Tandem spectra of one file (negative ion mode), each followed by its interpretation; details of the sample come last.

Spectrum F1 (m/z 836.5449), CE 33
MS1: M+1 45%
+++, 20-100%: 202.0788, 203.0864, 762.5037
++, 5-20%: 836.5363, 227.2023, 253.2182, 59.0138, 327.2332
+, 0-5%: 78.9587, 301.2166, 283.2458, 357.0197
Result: C46H79NO10P-; most likely C44H76NO8P as [M+CH3COO]-. No structure assigned. Class: Glycerophospholipids. tR 157 s.
Peak formulas, by exact mass: 836.5363: C46H79NO10P- (precursor) | 327.2332: C22H31O2- | 301.2166: C20H29O2- | 253.2182: C16H29O2- | 227.2023: C14H27O2- | 78.9587: O3P- | 59.0138: C2H3O2-

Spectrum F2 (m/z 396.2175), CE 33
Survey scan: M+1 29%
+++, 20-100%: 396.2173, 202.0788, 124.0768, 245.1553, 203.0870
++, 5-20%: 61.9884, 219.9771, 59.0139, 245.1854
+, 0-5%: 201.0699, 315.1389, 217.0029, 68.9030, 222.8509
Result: Precursor ion composition C24H30NO4-; no structure assigned. tR 158 s.
Peak formulas, by exact mass: 396.2173: C24H30NO4- (precursor) | 315.1389: C22H19O2- | 245.1553: C16H21O2- | 124.0768: C7H10NO- | 59.0139: C2H3O2-

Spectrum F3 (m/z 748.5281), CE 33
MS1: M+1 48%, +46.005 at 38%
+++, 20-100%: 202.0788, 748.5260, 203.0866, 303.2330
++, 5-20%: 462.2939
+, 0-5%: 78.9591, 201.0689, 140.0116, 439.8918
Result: C43H75NO7P- fits the precursor and fragments; [M-H]- of C43H76NO7P. Structure not assigned. tR 159 s.
Peak formulas, by exact mass: 748.5260: C43H75NO7P- (precursor) | 303.2330: C20H31O2- | 78.9591: O3P-

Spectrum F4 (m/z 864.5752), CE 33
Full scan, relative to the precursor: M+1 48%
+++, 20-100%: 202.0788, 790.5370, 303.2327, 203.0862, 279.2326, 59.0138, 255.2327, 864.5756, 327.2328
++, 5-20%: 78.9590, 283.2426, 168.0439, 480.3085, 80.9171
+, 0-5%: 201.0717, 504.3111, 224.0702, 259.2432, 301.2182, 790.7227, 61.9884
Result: Fragments are those of a phosphatidylcholine. Mass fits PC 38:6, C46H80NO8P, as [M+CH3COO]-. tR 160 s.
Peak formulas, by exact mass: 864.5756: C48H83NO10P- (precursor) | 790.5370: C45H77NO8P- | 480.3085: C23H47NO7P- | 327.2328: C22H31O2- | 303.2327: C20H31O2- | 301.2182: C20H29O2- | 283.2426: C21H31- | 279.2326: C18H31O2- | 259.2432: C19H31- | 255.2327: C16H31O2- | 224.0702: C7H15NO5P- | 168.0439: C4H11NO4P- | 78.9590: O3P- | 59.0138: C2H3O2-

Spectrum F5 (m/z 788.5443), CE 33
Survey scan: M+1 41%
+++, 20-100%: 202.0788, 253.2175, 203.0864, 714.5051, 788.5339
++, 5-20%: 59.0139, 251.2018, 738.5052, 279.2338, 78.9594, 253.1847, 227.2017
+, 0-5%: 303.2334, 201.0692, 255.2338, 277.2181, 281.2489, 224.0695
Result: phosphatidylcholine; PC 16:1_16:1; C40H76NO8P; [M+CH3COO]-. Chain lengths come from the fragments; sn-positions and double-bond positions are open. tR 160 s.
Peak formulas, by exact mass: 303.2334: C20H31O2- | 279.2338: C18H31O2- | 253.2175: C16H29O2- | 251.2018: C16H27O2- | 227.2017: C14H27O2- | 78.9594: O3P- | 59.0139: C2H3O2-

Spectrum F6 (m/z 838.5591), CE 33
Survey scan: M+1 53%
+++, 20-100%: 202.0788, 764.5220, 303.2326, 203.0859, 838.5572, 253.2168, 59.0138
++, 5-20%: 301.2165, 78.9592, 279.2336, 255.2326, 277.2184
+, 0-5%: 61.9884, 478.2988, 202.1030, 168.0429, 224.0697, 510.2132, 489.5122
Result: The ion is C44H82NNaO10P-. Another ion of the same compound would help confirm this. tR 164 s.
Peak formulas, by exact mass: 838.5572: C44H82NNaO10P- (precursor) | 303.2326: C20H31O2- | 301.2165: C20H29O2- | 279.2336: C18H31O2- | 255.2326: C16H31O2- | 253.2168: C16H29O2- | 78.9592: O3P- | 59.0138: C2H3O2-

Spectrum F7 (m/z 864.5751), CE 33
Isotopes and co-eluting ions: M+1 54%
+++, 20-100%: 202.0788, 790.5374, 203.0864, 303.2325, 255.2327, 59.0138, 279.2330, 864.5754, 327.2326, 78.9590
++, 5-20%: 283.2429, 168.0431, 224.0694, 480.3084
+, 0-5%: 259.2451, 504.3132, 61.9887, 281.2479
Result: Fragments are those of a phosphatidylcholine. Mass fits PC 38:6, C46H80NO8P, as [M+CH3COO]-. tR 165 s.
Peak formulas, by exact mass: 864.5754: C48H83NO10P- (precursor) | 790.5374: C45H77NO8P- | 480.3084: C23H47NO7P- | 327.2326: C22H31O2- | 303.2325: C20H31O2- | 283.2429: C21H31- | 279.2330: C18H31O2- | 255.2327: C16H31O2- | 224.0694: C7H15NO5P- | 168.0431: C4H11NO4P- | 78.9590: O3P- | 59.0138: C2H3O2-

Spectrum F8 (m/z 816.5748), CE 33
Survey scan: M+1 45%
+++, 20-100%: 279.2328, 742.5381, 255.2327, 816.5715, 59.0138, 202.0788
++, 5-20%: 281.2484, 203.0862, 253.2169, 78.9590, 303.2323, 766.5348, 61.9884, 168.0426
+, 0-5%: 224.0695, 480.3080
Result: phosphatidylcholine; PC 16:0_18:2; C42H80NO8P; [M+CH3COO]-. Chain lengths come from the fragments; sn-positions and double-bond positions are open. tR 167 s.
Peak formulas, by exact mass: 816.5715: C44H83NO10P- (precursor) | 742.5381: C41H77NO8P- | 303.2323: C20H31O2- | 281.2484: C18H33O2- | 279.2328: C18H31O2- | 255.2327: C16H31O2- | 253.2169: C16H29O2- | 224.0695: C7H15NO5P- | 168.0426: C4H11NO4P- | 78.9590: O3P- | 59.0138: C2H3O2-

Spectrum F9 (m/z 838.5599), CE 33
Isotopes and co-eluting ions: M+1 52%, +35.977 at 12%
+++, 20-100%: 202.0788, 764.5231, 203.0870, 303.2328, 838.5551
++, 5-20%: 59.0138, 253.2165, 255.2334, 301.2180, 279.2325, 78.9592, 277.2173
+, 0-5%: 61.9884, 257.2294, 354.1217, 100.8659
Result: [M+CH3COO]- of PC 36:5, C44H78NO8P (rule-based lipid annotation). tR 170 s.
Peak formulas, by exact mass: 838.5551: C46H81NO10P- (precursor) | 764.5231: C43H75NO8P- | 303.2328: C20H31O2- | 301.2180: C20H29O2- | 279.2325: C18H31O2- | 277.2173: C18H29O2- | 255.2334: C16H31O2- | 253.2165: C16H29O2- | 78.9592: O3P- | 59.0138: C2H3O2-

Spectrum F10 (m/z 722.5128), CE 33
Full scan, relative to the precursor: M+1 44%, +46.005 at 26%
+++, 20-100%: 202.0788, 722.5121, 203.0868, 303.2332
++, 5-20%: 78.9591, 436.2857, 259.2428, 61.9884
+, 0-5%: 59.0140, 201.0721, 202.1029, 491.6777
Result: C41H73NO7P-; most likely C41H74NO7P as [M-H]-. No structure assigned. tR 170 s.
Peak formulas, by exact mass: 722.5121: C41H73NO7P- (precursor) | 303.2332: C20H31O2- | 259.2428: C19H31- | 78.9591: O3P- | 59.0140: C2H3O2-

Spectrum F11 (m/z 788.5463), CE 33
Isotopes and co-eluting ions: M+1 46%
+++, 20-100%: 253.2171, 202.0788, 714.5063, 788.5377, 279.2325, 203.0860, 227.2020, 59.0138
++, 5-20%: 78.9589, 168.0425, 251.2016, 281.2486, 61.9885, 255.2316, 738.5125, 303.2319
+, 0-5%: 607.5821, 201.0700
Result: Lipid: PC 16:1_16:1 (C40H76NO8P, [M+CH3COO]-). Chain lengths come from the fragments; sn-positions and double-bond positions are open. tR 171 s.
Peak formulas, by exact mass: 788.5377: C42H79NO10P- (precursor) | 714.5063: C39H73NO8P- | 303.2319: C20H31O2- | 281.2486: C18H33O2- | 279.2325: C18H31O2- | 253.2171: C16H29O2- | 251.2016: C16H27O2- | 227.2020: C14H27O2- | 168.0425: C4H11NO4P- | 78.9589: O3P- | 59.0138: C2H3O2-

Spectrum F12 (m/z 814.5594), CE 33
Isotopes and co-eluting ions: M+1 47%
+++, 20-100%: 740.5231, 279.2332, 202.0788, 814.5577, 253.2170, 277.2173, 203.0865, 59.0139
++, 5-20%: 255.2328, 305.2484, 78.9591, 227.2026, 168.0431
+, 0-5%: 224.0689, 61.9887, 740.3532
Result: Level 3: PC 34:3 | C42H78NO8P | [M+CH3COO]-. tR 173 s.
Peak formulas, by exact mass: 814.5577: C44H81NO10P- (precursor) | 740.5231: C41H75NO8P- | 305.2484: C20H33O2- | 279.2332: C18H31O2- | 277.2173: C18H29O2- | 255.2328: C16H31O2- | 253.2170: C16H29O2- | 227.2026: C14H27O2- | 224.0689: C7H15NO5P- | 168.0431: C4H11NO4P- | 78.9591: O3P- | 59.0139: C2H3O2-

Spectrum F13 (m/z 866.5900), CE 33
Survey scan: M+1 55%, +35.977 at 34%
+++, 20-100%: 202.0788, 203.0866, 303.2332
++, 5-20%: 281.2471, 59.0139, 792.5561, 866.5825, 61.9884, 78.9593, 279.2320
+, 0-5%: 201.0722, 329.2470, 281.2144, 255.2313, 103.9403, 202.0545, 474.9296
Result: Fragments are those of a phosphatidylcholine. Mass fits PC 18:1_20:4, C46H82NO8P, as [M+CH3COO]-. Double-bond positions are not determined. tR 175 s.
Peak formulas, by exact mass: 866.5825: C48H85NO10P- (precursor) | 792.5561: C45H79NO8P- | 303.2332: C20H31O2- | 279.2320: C18H31O2- | 78.9593: O3P- | 59.0139: C2H3O2-

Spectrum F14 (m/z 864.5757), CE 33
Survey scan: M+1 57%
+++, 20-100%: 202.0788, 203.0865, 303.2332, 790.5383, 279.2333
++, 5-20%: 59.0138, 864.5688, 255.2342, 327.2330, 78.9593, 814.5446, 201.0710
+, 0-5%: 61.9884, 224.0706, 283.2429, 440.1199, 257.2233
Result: Fragments are those of a phosphatidylcholine. Mass fits PC 38:6, C46H80NO8P, as [M+CH3COO]-. tR 176 s.
Peak formulas, by exact mass: 864.5688: C48H83NO10P- (precursor) | 790.5383: C45H77NO8P- | 327.2330: C22H31O2- | 303.2332: C20H31O2- | 279.2333: C18H31O2- | 78.9593: O3P- | 59.0138: C2H3O2-

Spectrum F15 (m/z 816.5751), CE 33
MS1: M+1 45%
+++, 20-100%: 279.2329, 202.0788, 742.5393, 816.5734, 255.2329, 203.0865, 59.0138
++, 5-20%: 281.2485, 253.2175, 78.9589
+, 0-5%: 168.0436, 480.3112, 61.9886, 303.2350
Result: Head-group and chain ions give phosphatidylcholine: PC 16:0_18:2, C42H80NO8P, [M+CH3COO]-. tR 177 s.
Peak formulas, by exact mass: 816.5734: C44H83NO10P- (precursor) | 742.5393: C41H77NO8P- | 281.2485: C18H33O2- | 279.2329: C18H31O2- | 255.2329: C16H31O2- | 253.2175: C16H29O2- | 168.0436: C4H11NO4P- | 78.9589: O3P- | 59.0138: C2H3O2-

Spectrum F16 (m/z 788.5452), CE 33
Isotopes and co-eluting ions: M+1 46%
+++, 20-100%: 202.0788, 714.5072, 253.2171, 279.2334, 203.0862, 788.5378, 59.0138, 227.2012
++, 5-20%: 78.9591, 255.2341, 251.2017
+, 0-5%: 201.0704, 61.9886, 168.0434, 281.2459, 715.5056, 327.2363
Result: Level 3: PC 32:2 | C40H76NO8P | [M+CH3COO]-. tR 177 s.
Peak formulas, by exact mass: 788.5378: C42H79NO10P- (precursor) | 714.5072: C39H73NO8P- | 279.2334: C18H31O2- | 253.2171: C16H29O2- | 251.2017: C16H27O2- | 227.2012: C14H27O2- | 168.0434: C4H11NO4P- | 78.9591: O3P- | 59.0138: C2H3O2-

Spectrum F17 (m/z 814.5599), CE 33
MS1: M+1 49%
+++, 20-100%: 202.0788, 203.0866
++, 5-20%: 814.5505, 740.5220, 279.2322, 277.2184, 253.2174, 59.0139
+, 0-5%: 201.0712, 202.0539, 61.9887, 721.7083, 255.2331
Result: C44H81NO10P-; most likely C42H78NO8P as [M+CH3COO]-. No structure assigned. tR 178 s.
Peak formulas, by exact mass: 814.5505: C44H81NO10P- (precursor) | 740.5220: C41H75NO8P- | 279.2322: C18H31O2- | 253.2174: C16H29O2- | 59.0139: C2H3O2-

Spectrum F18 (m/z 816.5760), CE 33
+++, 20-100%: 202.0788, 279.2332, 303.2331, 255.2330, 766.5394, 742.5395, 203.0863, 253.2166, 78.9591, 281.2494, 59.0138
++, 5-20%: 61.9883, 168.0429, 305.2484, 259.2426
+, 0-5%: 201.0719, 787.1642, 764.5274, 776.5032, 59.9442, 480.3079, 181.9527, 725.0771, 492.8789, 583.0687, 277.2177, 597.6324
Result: The ion is C44H83NO10P-. tR 182 s.
Peak formulas, by exact mass: 766.5394: C43H77NO8P- | 742.5395: C41H77NO8P- | 305.2484: C20H33O2- | 303.2331: C20H31O2- | 281.2494: C18H33O2- | 279.2332: C18H31O2- | 259.2426: C19H31- | 255.2330: C16H31O2- | 253.2166: C16H29O2- | 168.0429: C4H11NO4P- | 78.9591: O3P- | 59.0138: C2H3O2-

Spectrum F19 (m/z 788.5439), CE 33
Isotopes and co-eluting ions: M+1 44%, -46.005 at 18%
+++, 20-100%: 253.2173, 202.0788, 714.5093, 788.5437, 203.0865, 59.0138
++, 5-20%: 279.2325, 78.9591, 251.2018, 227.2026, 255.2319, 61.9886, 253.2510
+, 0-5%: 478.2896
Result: [M+CH3COO]- of PC 16:1_16:1, C40H76NO8P (rule-based lipid annotation). tR 187 s.
Peak formulas, by exact mass: 788.5437: C42H79NO10P- (precursor) | 714.5093: C39H73NO8P- | 279.2325: C18H31O2- | 255.2319: C16H31O2- | 253.2173: C16H29O2- | 251.2018: C16H27O2- | 227.2026: C14H27O2- | 78.9591: O3P- | 59.0138: C2H3O2-

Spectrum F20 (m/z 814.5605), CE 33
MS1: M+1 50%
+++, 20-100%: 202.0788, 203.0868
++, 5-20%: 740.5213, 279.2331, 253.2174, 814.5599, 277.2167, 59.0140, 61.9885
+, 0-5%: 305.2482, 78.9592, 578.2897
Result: C44H81NO10P-; most likely C42H78NO8P as [M+CH3COO]-. No structure assigned. tR 189 s.
Peak formulas, by exact mass: 814.5599: C44H81NO10P- (precursor) | 740.5213: C41H75NO8P- | 279.2331: C18H31O2- | 277.2167: C18H29O2- | 253.2174: C16H29O2- | 59.0140: C2H3O2-

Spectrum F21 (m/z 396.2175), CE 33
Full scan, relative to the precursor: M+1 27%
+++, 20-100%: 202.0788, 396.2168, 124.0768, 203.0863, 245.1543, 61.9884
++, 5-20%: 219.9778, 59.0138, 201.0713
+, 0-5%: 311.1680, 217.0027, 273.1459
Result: The ion is best explained as C24H30NO4-. tR 189 s.
Peak formulas, by exact mass: 396.2168: C24H30NO4- (precursor) | 245.1543: C16H21O2- | 124.0768: C7H10NO- | 59.0138: C2H3O2-

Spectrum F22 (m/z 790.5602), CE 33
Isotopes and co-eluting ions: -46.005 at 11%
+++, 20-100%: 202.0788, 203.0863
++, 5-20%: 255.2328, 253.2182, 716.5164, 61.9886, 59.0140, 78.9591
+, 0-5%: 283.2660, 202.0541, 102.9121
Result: The ion is C42H81NO10P-. tR 193 s.
Peak formulas, by exact mass: 255.2328: C16H31O2- | 253.2182: C16H29O2- | 78.9591: O3P- | 59.0140: C2H3O2-

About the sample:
Instrument: Thermo Orbitrap Exploris 120
Run type: pooled QC
This injection: chromatography: HILIC; ACQUITY UPLC BEH Amide (150 x 2.1 mm, 1.7 μm); material: Colon
Dataset: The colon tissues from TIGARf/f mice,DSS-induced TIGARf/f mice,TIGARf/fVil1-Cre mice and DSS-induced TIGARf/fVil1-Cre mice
